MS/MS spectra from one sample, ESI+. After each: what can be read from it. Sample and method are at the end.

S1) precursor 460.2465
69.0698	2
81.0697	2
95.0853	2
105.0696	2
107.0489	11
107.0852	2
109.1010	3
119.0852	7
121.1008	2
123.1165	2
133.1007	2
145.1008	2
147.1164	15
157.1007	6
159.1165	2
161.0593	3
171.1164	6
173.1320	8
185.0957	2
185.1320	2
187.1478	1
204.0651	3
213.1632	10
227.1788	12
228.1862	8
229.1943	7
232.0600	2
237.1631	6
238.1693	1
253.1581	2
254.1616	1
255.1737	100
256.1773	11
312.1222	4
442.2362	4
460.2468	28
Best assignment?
The ion is C29H34NO4+. It comes off at 8.7 min.
Peaks: 107.0489 C7H7O+; 119.0852 C9H11+; 157.1007 C12H13+; 171.1164 C13H15+; 173.1320 C13H17+; 213.1632 C16H21+; 227.1788 C17H23+; 229.1943 C17H25+; 237.1631 C18H21+; 255.1737 C18H23O+; 312.1222 C18H18NO4+; 442.2362 C29H32NO3+ (H2O lost); 460.2468 C29H34NO4+ precursor

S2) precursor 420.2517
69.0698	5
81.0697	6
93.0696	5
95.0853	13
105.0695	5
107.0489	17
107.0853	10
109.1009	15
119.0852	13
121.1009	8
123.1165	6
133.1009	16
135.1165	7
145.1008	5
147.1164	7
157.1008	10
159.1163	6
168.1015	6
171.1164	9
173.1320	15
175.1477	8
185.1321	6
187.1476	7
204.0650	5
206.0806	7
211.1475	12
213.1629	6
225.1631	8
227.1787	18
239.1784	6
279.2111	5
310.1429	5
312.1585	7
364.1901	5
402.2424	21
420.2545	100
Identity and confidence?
Best ion formula, uncertain: C27H34NO3+. It comes off at 7.9 min.
Peaks: 69.0698 C5H9+; 81.0697 C6H9+; 93.0696 C7H9+; 95.0853 C7H11+; 105.0695 C8H9+; 107.0489 C7H7O+; 107.0853 C8H11+; 109.1009 C8H13+; 119.0852 C9H11+; 123.1165 C9H15+; 135.1165 C10H15+; 145.1008 C11H13+; 157.1008 C12H13+; 159.1163 C12H15+; 168.1015 C9H14NO2+; 171.1164 C13H15+; 173.1320 C13H17+; 175.1477 C13H19+; 185.1321 C14H17+; 187.1476 C14H19+; 204.0650 C11H10NO3+; 206.0806 C11H12NO3+; 211.1475 C16H19+; 213.1629 C16H21+; 225.1631 C17H21+; 227.1787 C17H23+; 239.1784 C18H23+; 310.1429 C19H20NO3+; 312.1585 C19H22NO3+; 364.1901 C23H26NO3+ (C4H8 lost); 402.2424 C27H32NO2+ (H2O lost); 420.2545 C27H34NO3+ precursor

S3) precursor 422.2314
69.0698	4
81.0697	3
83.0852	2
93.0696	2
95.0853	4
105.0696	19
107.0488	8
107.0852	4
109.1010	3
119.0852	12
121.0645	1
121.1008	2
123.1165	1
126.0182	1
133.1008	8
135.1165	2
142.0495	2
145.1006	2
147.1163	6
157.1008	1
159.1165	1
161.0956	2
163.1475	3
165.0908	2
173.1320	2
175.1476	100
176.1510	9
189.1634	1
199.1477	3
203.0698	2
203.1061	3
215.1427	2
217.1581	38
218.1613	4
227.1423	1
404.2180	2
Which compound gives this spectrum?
The ion is C26H32NO4+. It comes off at 8.7 min.
Peaks: 69.0698 C5H9+; 95.0853 C7H11+; 105.0696 C8H9+; 107.0488 C7H7O+; 119.0852 C9H11+; 175.1476 C13H19+; 217.1581 C15H21O+

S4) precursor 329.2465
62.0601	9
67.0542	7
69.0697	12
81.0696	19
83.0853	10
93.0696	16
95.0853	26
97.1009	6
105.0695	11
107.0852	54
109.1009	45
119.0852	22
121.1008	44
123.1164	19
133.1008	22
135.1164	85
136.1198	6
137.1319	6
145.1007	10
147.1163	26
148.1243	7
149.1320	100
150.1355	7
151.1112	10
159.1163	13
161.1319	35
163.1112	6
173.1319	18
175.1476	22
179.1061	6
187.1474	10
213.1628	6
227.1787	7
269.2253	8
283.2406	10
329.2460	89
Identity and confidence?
The ion is C22H33O2+. It comes off at 8.1 min.
Peaks: 67.0542 C5H7+; 69.0697 C5H9+; 81.0696 C6H9+; 83.0853 C6H11+; 93.0696 C7H9+; 95.0853 C7H11+; 97.1009 C7H13+; 105.0695 C8H9+; 107.0852 C8H11+; 109.1009 C8H13+; 119.0852 C9H11+; 123.1164 C9H15+; 135.1164 C10H15+; 137.1319 C10H17+; 145.1007 C11H13+; 149.1320 C11H17+; 151.1112 C10H15O+; 159.1163 C12H15+; 161.1319 C12H17+; 163.1112 C11H15O+; 173.1319 C13H17+; 175.1476 C13H19+; 179.1061 C11H15O2+; 187.1474 C14H19+; 213.1628 C16H21+; 227.1787 C17H23+; 269.2253 C20H29+ (C2H4O2 lost); 283.2406 C21H31+ (CH2O2 lost); 329.2460 C22H33O2+ precursor

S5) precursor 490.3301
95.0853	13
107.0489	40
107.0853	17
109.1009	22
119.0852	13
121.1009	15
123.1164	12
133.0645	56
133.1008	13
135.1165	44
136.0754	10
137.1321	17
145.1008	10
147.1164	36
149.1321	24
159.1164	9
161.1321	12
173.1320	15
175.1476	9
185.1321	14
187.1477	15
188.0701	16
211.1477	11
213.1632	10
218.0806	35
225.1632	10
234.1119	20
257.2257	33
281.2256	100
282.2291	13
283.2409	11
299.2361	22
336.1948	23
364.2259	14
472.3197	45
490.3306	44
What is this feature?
Precursor ion composition C32H44NO3+; no structure assigned. It comes off at 8.0 min.
Peaks: 95.0853 C7H11+; 107.0489 C7H7O+; 107.0853 C8H11+; 109.1009 C8H13+; 119.0852 C9H11+; 123.1164 C9H15+; 133.0645 C9H9O+; 135.1165 C10H15+; 136.0754 C8H10NO+; 137.1321 C10H17+; 145.1008 C11H13+; 149.1321 C11H17+; 159.1164 C12H15+; 161.1321 C12H17+; 173.1320 C13H17+; 175.1476 C13H19+; 185.1321 C14H17+; 187.1477 C14H19+; 188.0701 C11H10NO2+; 211.1477 C16H19+; 213.1632 C16H21+; 218.0806 C12H12NO3+; 225.1632 C17H21+; 234.1119 C13H16NO3+; 257.2257 C19H29+; 281.2256 C21H29+; 283.2409 C21H31+; 299.2361 C21H31O+; 336.1948 C22H26NO2+; 364.2259 C24H30NO2+; 472.3197 C32H42NO2+ (H2O lost); 490.3306 C32H44NO3+ precursor

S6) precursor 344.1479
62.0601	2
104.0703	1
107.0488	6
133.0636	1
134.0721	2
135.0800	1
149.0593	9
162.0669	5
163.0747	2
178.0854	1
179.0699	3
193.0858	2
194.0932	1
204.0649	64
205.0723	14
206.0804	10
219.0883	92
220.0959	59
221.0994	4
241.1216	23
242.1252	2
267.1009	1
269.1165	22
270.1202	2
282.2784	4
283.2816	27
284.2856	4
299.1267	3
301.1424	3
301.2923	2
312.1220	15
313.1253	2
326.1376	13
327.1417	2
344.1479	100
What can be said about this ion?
The ion is C19H22NO5+. It comes off at 8.2 min.
Peaks: 107.0488 C7H7O+; 149.0593 C9H9O2+; 204.0649 C11H10NO3+; 205.0723 C11H11NO3+•; 206.0804 C11H12NO3+; 219.0883 C12H13NO3+•; 220.0959 C12H14NO3+; 241.1216 C16H17O2+; 269.1165 C17H17O3+ (C2H5NO2 lost); 312.1220 C18H18NO4+ (CH4O lost); 326.1376 C19H20NO4+ (H2O lost); 344.1479 C19H22NO5+ precursor

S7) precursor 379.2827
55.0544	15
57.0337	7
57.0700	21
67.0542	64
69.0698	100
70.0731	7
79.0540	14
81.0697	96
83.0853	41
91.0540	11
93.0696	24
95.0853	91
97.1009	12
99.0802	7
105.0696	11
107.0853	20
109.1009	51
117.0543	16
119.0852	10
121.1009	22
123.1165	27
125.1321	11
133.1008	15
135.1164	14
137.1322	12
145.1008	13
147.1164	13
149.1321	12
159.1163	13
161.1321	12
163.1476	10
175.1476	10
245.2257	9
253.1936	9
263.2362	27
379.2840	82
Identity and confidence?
The ion is C23H39O4+. It comes off at 8.2 min.
Peaks: 55.0544 C4H7+; 57.0337 C3H5O+; 57.0700 C4H9+; 67.0542 C5H7+; 69.0698 C5H9+; 79.0540 C6H7+; 81.0697 C6H9+; 83.0853 C6H11+; 91.0540 C7H7+; 93.0696 C7H9+; 95.0853 C7H11+; 97.1009 C7H13+; 99.0802 C6H11O+; 105.0696 C8H9+; 107.0853 C8H11+; 109.1009 C8H13+; 117.0543 C5H9O3+; 119.0852 C9H11+; 123.1165 C9H15+; 125.1321 C9H17+; 135.1164 C10H15+; 137.1322 C10H17+; 145.1008 C11H13+; 149.1321 C11H17+; 159.1163 C12H15+; 161.1321 C12H17+; 163.1476 C12H19+; 175.1476 C13H19+; 245.2257 C18H29+; 263.2362 C18H31O+; 379.2840 C23H39O4+ precursor

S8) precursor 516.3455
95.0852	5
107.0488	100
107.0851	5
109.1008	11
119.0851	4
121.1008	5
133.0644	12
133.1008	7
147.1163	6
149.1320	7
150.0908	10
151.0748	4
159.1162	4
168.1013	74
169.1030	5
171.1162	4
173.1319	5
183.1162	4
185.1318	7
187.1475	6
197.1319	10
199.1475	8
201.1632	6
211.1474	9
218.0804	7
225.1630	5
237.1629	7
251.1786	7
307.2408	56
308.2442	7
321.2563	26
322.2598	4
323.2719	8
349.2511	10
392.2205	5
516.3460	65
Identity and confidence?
The ion is best explained as C34H46NO3+. It comes off at 8.0 min.
Peaks: 95.0852 C7H11+; 107.0488 C7H7O+; 107.0851 C8H11+; 109.1008 C8H13+; 119.0851 C9H11+; 133.0644 C9H9O+; 149.1320 C11H17+; 150.0908 C9H12NO+; 151.0748 C9H11O2+; 159.1162 C12H15+; 168.1013 C9H14NO2+; 171.1162 C13H15+; 173.1319 C13H17+; 183.1162 C14H15+; 185.1318 C14H17+; 187.1475 C14H19+; 197.1319 C15H17+; 199.1475 C15H19+; 201.1632 C15H21+; 211.1474 C16H19+; 218.0804 C12H12NO3+; 225.1630 C17H21+; 237.1629 C18H21+; 251.1786 C19H23+; 307.2408 C23H31+; 321.2563 C24H33+; 323.2719 C24H35+; 349.2511 C25H33O+; 392.2205 C25H30NO3+; 516.3460 C34H46NO3+ precursor

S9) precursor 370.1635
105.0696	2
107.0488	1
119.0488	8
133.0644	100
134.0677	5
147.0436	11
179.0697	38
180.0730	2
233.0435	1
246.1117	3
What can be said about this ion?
Best ion formula, uncertain: C21H24NO5+. It comes off at 8.2 min.
Peaks: 119.0488 C8H7O+; 133.0644 C9H9O+; 147.0436 C9H7O2+; 179.0697 C10H11O3+

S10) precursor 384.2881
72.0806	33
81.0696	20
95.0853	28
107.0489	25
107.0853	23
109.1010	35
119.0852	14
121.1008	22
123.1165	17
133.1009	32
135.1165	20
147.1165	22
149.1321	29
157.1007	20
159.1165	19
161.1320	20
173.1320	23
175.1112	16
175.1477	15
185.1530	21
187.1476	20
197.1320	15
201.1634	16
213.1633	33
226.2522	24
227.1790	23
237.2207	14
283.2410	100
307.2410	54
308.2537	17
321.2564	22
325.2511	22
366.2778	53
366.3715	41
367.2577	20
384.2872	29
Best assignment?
Best ion formula, uncertain: C25H38NO2+. It comes off at 7.9 min.
Peaks: 72.0806 C4H10N+; 81.0696 C6H9+; 95.0853 C7H11+; 107.0489 C7H7O+; 107.0853 C8H11+; 109.1010 C8H13+; 119.0852 C9H11+; 123.1165 C9H15+; 135.1165 C10H15+; 149.1321 C11H17+; 157.1007 C12H13+; 159.1165 C12H15+; 161.1320 C12H17+; 173.1320 C13H17+; 175.1112 C12H15O+; 175.1477 C13H19+; 185.1530 C11H21O2+; 187.1476 C14H19+; 197.1320 C15H17+; 201.1634 C15H21+; 213.1633 C16H21+; 226.2522 C15H32N+; 227.1790 C17H23+; 237.2207 C16H29O+; 283.2410 C21H31+; 307.2410 C23H31+ (C2H7NO2 lost); 321.2564 C24H33+ (CH5NO2 lost); 325.2511 C23H33O+ (C2H5NO lost); 366.2778 C25H36NO+ (H2O lost); 384.2872 C25H38NO2+ precursor

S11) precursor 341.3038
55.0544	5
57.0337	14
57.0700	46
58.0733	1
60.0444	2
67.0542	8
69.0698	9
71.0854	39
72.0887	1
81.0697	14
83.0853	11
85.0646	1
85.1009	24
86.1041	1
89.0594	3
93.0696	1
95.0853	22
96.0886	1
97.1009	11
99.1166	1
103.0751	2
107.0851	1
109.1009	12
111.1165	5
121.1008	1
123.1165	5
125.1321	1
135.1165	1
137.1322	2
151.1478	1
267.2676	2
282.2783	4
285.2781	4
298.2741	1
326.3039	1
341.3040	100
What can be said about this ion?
The ion is C21H41O3+. Class: Glycerolipids. It comes off at 8.6 min.
Peaks: 55.0544 C4H7+; 57.0337 C3H5O+; 57.0700 C4H9+; 67.0542 C5H7+; 69.0698 C5H9+; 71.0854 C5H11+; 81.0697 C6H9+; 83.0853 C6H11+; 85.1009 C6H13+; 95.0853 C7H11+; 97.1009 C7H13+; 103.0751 C5H11O2+; 109.1009 C8H13+; 111.1165 C8H15+; 123.1165 C9H15+; 137.1322 C10H17+; 267.2676 C18H35O+ (C3H6O2 lost); 285.2781 C18H37O2+ (C3H4O lost); 341.3040 C21H41O3+ precursor

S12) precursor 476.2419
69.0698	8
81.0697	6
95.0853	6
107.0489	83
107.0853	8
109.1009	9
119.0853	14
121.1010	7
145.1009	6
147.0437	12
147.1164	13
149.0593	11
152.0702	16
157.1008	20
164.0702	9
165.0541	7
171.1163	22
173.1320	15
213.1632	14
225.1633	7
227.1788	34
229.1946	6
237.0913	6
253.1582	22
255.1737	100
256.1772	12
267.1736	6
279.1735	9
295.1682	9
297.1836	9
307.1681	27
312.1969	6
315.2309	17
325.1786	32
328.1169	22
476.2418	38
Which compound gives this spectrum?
The ion is C29H34NO5+. It comes off at 8.0 min.
Peaks: 69.0698 C5H9+; 81.0697 C6H9+; 95.0853 C7H11+; 107.0489 C7H7O+; 107.0853 C8H11+; 109.1009 C8H13+; 119.0853 C9H11+; 145.1009 C11H13+; 147.0437 C9H7O2+; 149.0593 C9H9O2+; 152.0702 C8H10NO2+; 157.1008 C12H13+; 164.0702 C9H10NO2+; 165.0541 C9H9O3+; 171.1163 C13H15+; 173.1320 C13H17+; 213.1632 C16H21+; 225.1633 C17H21+; 227.1788 C17H23+; 229.1946 C17H25+; 237.0913 C16H13O2+; 253.1582 C18H21O+; 255.1737 C18H23O+; 267.1736 C19H23O+; 279.1735 C20H23O+; 295.1682 C20H23O2+; 297.1836 C20H25O2+; 307.1681 C21H23O2+; 325.1786 C21H25O3+; 328.1169 C18H18NO5+; 476.2418 C29H34NO5+ precursor

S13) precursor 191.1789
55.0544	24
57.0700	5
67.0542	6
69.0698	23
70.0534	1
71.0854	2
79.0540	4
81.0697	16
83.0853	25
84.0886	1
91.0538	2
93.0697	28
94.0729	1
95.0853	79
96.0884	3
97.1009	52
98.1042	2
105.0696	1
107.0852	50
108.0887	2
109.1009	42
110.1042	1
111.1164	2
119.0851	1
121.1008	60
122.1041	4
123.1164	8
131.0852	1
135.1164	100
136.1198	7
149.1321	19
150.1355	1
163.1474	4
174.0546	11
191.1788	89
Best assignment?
The ion is C14H23+. It comes off at 8.2 min.
Peaks: 55.0544 C4H7+; 57.0700 C4H9+; 67.0542 C5H7+; 69.0698 C5H9+; 79.0540 C6H7+; 81.0697 C6H9+; 83.0853 C6H11+; 93.0697 C7H9+ (C7H14 lost); 95.0853 C7H11+ (C7H12 lost); 97.1009 C7H13+ (C7H10 lost); 107.0852 C8H11+ (C6H12 lost); 109.1009 C8H13+ (C6H10 lost); 123.1164 C9H15+ (C5H8 lost); 135.1164 C10H15+ (C4H8 lost); 149.1321 C11H17+ (C3H6 lost); 191.1788 C14H23+ precursor

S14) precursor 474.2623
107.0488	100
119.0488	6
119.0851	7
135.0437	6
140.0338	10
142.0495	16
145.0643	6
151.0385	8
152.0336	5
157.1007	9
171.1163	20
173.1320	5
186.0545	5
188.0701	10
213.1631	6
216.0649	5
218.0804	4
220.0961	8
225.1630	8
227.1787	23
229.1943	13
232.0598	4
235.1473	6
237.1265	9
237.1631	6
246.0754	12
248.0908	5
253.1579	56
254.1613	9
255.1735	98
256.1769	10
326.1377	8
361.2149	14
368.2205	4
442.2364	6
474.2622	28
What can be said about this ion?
Level 4: C30H36NO4+. It comes off at 8.2 min.
Peaks: 107.0488 C7H7O+; 119.0488 C8H7O+; 119.0851 C9H11+; 135.0437 C8H7O2+; 140.0338 C6H6NO3+; 142.0495 C6H8NO3+; 145.0643 C10H9O+; 151.0385 C8H7O3+; 152.0336 C7H6NO3+; 157.1007 C12H13+; 171.1163 C13H15+; 173.1320 C13H17+; 186.0545 C11H8NO2+; 188.0701 C11H10NO2+; 213.1631 C16H21+; 216.0649 C12H10NO3+; 218.0804 C12H12NO3+; 220.0961 C12H14NO3+; 225.1630 C17H21+; 227.1787 C17H23+; 229.1943 C17H25+; 235.1473 C18H19+; 237.1265 C17H17O+; 237.1631 C18H21+; 246.0754 C13H12NO4+; 248.0908 C13H14NO4+; 253.1579 C18H21O+; 255.1735 C18H23O+; 326.1377 C19H20NO4+; 361.2149 C25H29O2+; 368.2205 C23H30NO3+; 442.2364 C29H32NO3+ (CH4O lost); 474.2622 C30H36NO4+ precursor

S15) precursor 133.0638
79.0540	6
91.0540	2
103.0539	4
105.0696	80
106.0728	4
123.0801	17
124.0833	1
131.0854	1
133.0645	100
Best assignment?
The ion is C9H9O+. Class: Benzene and substituted derivatives. Possibly formed in the source. It comes off at 8.2 min.
Peaks: 79.0540 C6H7+ (C3H2O lost); 103.0539 C8H7+ (CH2O lost); 105.0696 C8H9+ (CO lost); 133.0645 C9H9O+ precursor

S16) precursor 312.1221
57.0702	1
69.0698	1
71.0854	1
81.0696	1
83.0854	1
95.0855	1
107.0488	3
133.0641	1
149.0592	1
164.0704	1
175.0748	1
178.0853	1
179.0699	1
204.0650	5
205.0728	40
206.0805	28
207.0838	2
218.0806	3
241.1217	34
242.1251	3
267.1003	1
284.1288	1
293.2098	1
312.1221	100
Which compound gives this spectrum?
The ion is C18H18NO4+. It comes off at 8.5 min.
Peaks: 107.0488 C7H7O+; 204.0650 C11H10NO3+; 205.0728 C11H11NO3+•; 206.0805 C11H12NO3+; 218.0806 C12H12NO3+ (C6H6O lost); 241.1217 C16H17O2+ (C2HNO2 lost); 312.1221 C18H18NO4+ precursor

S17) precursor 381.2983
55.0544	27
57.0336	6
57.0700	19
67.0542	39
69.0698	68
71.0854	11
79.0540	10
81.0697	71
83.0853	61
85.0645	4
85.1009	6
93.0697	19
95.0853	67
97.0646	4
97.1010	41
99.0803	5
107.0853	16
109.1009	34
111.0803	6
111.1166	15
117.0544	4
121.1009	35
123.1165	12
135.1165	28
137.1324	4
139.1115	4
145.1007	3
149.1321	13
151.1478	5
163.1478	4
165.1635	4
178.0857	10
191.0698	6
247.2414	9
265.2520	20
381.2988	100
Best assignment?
The ion is C23H41O4+. Class: Glycerolipids. It comes off at 8.7 min.
Peaks: 55.0544 C4H7+; 57.0336 C3H5O+; 57.0700 C4H9+; 67.0542 C5H7+; 69.0698 C5H9+; 71.0854 C5H11+; 79.0540 C6H7+; 81.0697 C6H9+; 83.0853 C6H11+; 85.0645 C5H9O+; 85.1009 C6H13+; 93.0697 C7H9+; 95.0853 C7H11+; 97.0646 C6H9O+; 97.1010 C7H13+; 99.0803 C6H11O+; 107.0853 C8H11+; 109.1009 C8H13+; 111.0803 C7H11O+; 111.1166 C8H15+; 117.0544 C5H9O3+; 123.1165 C9H15+; 135.1165 C10H15+; 137.1324 C10H17+; 139.1115 C9H15O+; 145.1007 C11H13+; 149.1321 C11H17+; 151.1478 C11H19+; 163.1478 C12H19+; 165.1635 C12H21+; 247.2414 C18H31+; 265.2520 C18H33O+; 381.2988 C23H41O4+ precursor

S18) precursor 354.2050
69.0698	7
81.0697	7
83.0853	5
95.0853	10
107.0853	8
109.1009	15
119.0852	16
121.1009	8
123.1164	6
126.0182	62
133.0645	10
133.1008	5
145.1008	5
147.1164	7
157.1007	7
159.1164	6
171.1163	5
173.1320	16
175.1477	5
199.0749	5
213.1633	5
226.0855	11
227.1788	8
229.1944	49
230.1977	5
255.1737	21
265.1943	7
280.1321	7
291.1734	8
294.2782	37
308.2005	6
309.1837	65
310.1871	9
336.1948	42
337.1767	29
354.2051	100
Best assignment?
The ion is C22H28NO3+. It comes off at 8.0 min.
Peaks: 69.0698 C5H9+; 81.0697 C6H9+; 83.0853 C6H11+; 95.0853 C7H11+; 107.0853 C8H11+; 109.1009 C8H13+; 119.0852 C9H11+; 123.1164 C9H15+; 126.0182 C5H4NO3+; 133.0645 C9H9O+; 145.1008 C11H13+; 157.1007 C12H13+; 159.1164 C12H15+; 171.1163 C13H15+; 173.1320 C13H17+; 175.1477 C13H19+; 199.0749 C13H11O2+; 213.1633 C16H21+; 226.0855 C14H12NO2+; 227.1788 C17H23+; 229.1944 C17H25+; 255.1737 C18H23O+ (C4H5NO2 lost); 265.1943 C20H25+ (C2H3NO3 lost); 280.1321 C18H18NO2+ (C4H10O lost); 291.1734 C21H23O+ (CH5NO2 lost); 308.2005 C21H26NO+ (CH2O2 lost); 309.1837 C21H25O2+ (CH3NO lost); 336.1948 C22H26NO2+ (H2O lost); 354.2051 C22H28NO3+ precursor

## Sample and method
Organism: Alternaria
Acquired on: Q Exactive
Preparation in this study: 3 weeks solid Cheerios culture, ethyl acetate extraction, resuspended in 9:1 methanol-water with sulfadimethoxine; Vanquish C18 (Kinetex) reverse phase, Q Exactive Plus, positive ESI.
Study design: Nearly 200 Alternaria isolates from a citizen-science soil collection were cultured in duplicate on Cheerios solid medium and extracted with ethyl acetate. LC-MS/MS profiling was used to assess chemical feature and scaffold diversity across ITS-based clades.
Time: 3 weeks
Method: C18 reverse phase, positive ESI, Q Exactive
Material: fungal culture extract
Extract: ethyl acetate
Dataset: Chemical and Genetic Fungal Diversity
